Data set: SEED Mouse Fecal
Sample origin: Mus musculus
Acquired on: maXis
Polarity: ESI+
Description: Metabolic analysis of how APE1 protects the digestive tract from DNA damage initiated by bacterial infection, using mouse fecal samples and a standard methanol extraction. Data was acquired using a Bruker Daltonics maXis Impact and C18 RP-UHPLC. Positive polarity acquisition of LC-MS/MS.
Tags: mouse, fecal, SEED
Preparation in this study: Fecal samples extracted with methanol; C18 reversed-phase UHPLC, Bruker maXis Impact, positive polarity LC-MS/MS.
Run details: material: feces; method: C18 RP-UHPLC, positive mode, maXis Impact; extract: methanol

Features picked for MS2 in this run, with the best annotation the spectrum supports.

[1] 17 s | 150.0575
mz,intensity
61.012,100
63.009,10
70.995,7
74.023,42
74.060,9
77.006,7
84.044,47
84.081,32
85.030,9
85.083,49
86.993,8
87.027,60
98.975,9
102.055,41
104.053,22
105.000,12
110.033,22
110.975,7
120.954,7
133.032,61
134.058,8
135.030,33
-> Best structure, with high confidence: Methionine, CSCCC(N)C(=O)O (C5H11NO2S, [M+H]+). Class: Carboxylic acids and derivatives. Confidence 0.93.
Ranked candidates for C5H11NO2S [M+H]+: Methionine, CSCCC(N)C(=O)O: 0.93; other: 0.07

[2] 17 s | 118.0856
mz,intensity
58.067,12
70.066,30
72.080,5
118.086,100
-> Main product ions: 72.080 C4H10N+, 70.066 C4H8N+. Composition C5H12NO2+; not identified further. Confidence 0.99.

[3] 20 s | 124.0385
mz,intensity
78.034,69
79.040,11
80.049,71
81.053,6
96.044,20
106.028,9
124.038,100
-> Neutral losses: CO (carbon monoxide) to 96.044, CO2 (carbon dioxide) to 80.049, CH2O2 (formic acid (or H2O + CO)) to 78.034. nicotinic acid, C6H5NO2, [M+H]+, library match (level 2). SMILES O=C(O)c1cccnc1. Class: Pyridines and derivatives.

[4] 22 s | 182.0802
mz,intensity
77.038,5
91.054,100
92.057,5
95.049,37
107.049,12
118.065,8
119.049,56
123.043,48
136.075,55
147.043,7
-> C9H11NO3, seen as [M+H]+. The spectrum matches Tyrosine, NC(Cc1ccc(O)cc1)C(=O)O (MSI level 2). Isomers are not excluded. Belongs to Organic acids and derivatives / Carboxylic acids and derivatives.

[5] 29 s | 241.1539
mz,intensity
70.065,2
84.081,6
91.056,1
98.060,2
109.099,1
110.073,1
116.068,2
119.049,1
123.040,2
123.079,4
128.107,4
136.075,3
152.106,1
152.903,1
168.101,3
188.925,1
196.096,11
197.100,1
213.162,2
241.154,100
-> Composition C12H21N2O3+; not identified further. Confidence 0.95.

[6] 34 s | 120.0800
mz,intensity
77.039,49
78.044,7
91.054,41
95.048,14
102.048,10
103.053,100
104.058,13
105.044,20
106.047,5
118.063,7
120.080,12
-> Peaks explained: 103.053 C8H7+, 91.054 C7H7+, 77.039 C6H5+. Composition C8H10N+; not identified further. Confidence 1.00.

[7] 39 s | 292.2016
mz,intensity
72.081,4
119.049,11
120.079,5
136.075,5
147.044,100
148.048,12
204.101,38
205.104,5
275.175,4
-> Fragments: 204.101 C12H14NO2+, 147.044 C9H7O2+, 119.049 C8H7O+. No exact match. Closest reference: a known compound, NCCCCNCCCNC(=O)C=Cc1ccccc1 ([M+H]+ 276.2070), shifted by +15.9949 (+O). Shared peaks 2, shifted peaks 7. Formula C16H25N3O2, [M+H]+. The formula is firmer than the structure.

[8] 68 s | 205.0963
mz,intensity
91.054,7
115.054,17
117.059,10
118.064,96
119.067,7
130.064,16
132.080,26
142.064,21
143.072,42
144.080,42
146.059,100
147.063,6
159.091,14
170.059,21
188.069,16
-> Main product ions: 170.059 C11H8NO+, 146.059 C9H8NO+, 144.080 C10H10N+, 142.064 C10H8N+, 132.080 C9H10N+, 118.064 C8H8N+. Neutral formula C11H12N2O2 ([M+H]+); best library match Tryptophan, SMILES NC(Cc1c[nH]c2ccccc12)C(=O)O. Class: Indoles and derivatives.

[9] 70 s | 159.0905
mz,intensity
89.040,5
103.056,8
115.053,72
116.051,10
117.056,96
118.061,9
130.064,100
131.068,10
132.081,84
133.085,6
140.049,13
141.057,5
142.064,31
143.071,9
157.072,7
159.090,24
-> Peaks explained: 132.081 C9H10N+, 130.064 C9H8N+, 115.053 C9H7+. C10H11N2+; most likely C10H10N2 as [M+H]+. No structure assigned. Class: Indoles and derivatives. Confidence 0.94.
Ranked candidates for C10H10N2 [M+H]+: 1,2,3,4-tetrahydropyrrolo[2,3-b]indole, c1ccc2c3c([nH]c2c1)NCC3: 0.39; 3-(aziridin-2-yl)-1H-indole, c1ccc2c(C3CN3)c[nH]c2c1: 0.10; 2-(1H-indol-3-yl)ethanimine, N=CCc1c[nH]c2ccccc12: 0.06; other: 0.45

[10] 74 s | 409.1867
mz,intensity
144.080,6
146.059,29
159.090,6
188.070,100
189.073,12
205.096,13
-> Composition C22H25N4O4+; not identified further. Class: Indoles and derivatives. Confidence 0.99.
Ranked candidates for C11H12N2O2 [2M+H]+: Tryptophan, NC(Cc1c[nH]c2ccccc12)C(=O)O: 0.30; other: 0.70

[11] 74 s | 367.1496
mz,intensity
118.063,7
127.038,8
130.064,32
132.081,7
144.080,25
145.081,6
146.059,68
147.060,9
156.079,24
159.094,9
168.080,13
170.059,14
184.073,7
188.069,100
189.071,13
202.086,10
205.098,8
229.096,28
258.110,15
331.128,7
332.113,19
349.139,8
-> Assigned ions: 188.069 C11H10NO2+, 146.059 C9H8NO+. [M+H]+ of C17H22N2O7. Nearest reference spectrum 1-beta-D-Glucopyranosyl-L-tryptophan, NC(Cc1cn(C2OC(CO)C(O)C(O)C2O)c2ccccc12)C(=O)O; the fit is partial, so an isomer is as likely. Class: Nucleoside and nucleotide analogues.

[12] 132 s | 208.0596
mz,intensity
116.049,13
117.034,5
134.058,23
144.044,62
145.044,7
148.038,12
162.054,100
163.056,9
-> C10H10NO4+; most likely C10H9NO4 as [M+H]+. No structure assigned. Class: Indoles and derivatives. Confidence 0.99.
Ranked candidates for C10H9NO4 [M+H]+: 2-(7-hydroxy-2-oxo-1,3-dihydroindol-3-yl)acetic acid, O=C(O)CC1C(=O)Nc2c(O)cccc21: 0.14; 2-(6-hydroxy-2-oxo-1,3-dihydroindol-3-yl)acetic acid, O=C(O)CC1C(=O)Nc2cc(O)ccc21: 0.05; 2-(5-hydroxy-2-oxo-1,3-dihydroindol-3-yl)acetic acid, O=C(O)CC1C(=O)Nc2ccc(O)cc21 (in silico): 0.03; other: 0.78
